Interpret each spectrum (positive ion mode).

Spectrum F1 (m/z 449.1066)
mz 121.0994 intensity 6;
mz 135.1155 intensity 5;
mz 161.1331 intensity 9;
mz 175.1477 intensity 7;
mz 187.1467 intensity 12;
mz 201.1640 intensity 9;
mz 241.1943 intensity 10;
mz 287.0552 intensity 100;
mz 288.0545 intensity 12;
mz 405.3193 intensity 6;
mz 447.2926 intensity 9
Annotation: Ion formula C21H21O11+; adduct and structure open. Likely class: Flavonoids. Confidence 0.98. Observed at 5.0 min.
Annotated peaks: 287.0552 C15H11O6+ loss of C6H10O5

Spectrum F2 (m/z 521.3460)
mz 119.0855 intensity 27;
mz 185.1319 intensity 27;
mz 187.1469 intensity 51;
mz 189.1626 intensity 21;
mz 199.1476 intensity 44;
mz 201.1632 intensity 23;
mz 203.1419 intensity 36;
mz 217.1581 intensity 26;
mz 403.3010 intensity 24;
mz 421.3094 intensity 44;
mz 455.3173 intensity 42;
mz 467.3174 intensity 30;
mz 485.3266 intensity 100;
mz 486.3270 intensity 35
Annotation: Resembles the [M+H]+ spectrum of a known compound (CC1(C)CCC2(C(=O)OC3OC(CO)C(O)C(O)C3O)CCC3(C)C(=CCC4C5(C)CC(O)C(O)C(CO)(CO)C5CCC43C)C2C1O, m/z 683.4001); the precursor differs by -C6H10O5. That gives C30H48O7 ([M+H]+). Suggests a hexose removed. The scaffold is a hypothesis. Observed at 5.1 min.
Annotated peaks: 485.3266 C30H45O5+ loss of 2 H2O | 467.3174 C30H43O4+ loss of 3 H2O | 455.3173 C29H43O4+ loss of CH6O3 | 421.3094 C29H41O2+ loss of CH8O5 | 403.3010 C29H39O+ loss of CH10O6 | 217.1581 C15H21O+ | 203.1419 C14H19O+ | 201.1632 C15H21+ | 199.1476 C15H19+ | 189.1626 C14H21+ | 187.1469 C14H19+ | 185.1319 C14H17+ | 119.0855 C9H11+

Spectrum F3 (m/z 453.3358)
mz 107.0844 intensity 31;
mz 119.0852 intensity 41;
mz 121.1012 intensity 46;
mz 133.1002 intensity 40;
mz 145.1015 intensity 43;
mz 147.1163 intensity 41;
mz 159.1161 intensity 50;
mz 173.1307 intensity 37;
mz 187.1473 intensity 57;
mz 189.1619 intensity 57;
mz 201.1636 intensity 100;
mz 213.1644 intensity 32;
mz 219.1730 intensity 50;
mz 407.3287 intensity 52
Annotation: Ion formula C30H45O3+; adduct and structure open. Likely class: Prenol lipids. Confidence 1.00. Observed at 5.1 min.
Annotated peaks: 407.3287 C29H43O+ loss of CH2O2 | 219.1730 C15H23O+ | 213.1644 C16H21+ | 201.1636 C15H21+ | 187.1473 C14H19+ | 159.1161 C12H15+ | 147.1163 C11H15+ | 145.1015 C11H13+ | 133.1002 C10H13+ | 121.1012 C9H13+ | 119.0852 C9H11+

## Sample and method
Source given for the study: food metagenome
Instrument: maXis
Material: Blackberries_raw
Food category: food_source_plant
Setting: solid material, frozen
Extract: ethanol-water (19:1)
Method: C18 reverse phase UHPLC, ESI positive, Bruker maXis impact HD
Study: GFOP - Food - Beverage - Data set 1
Accession: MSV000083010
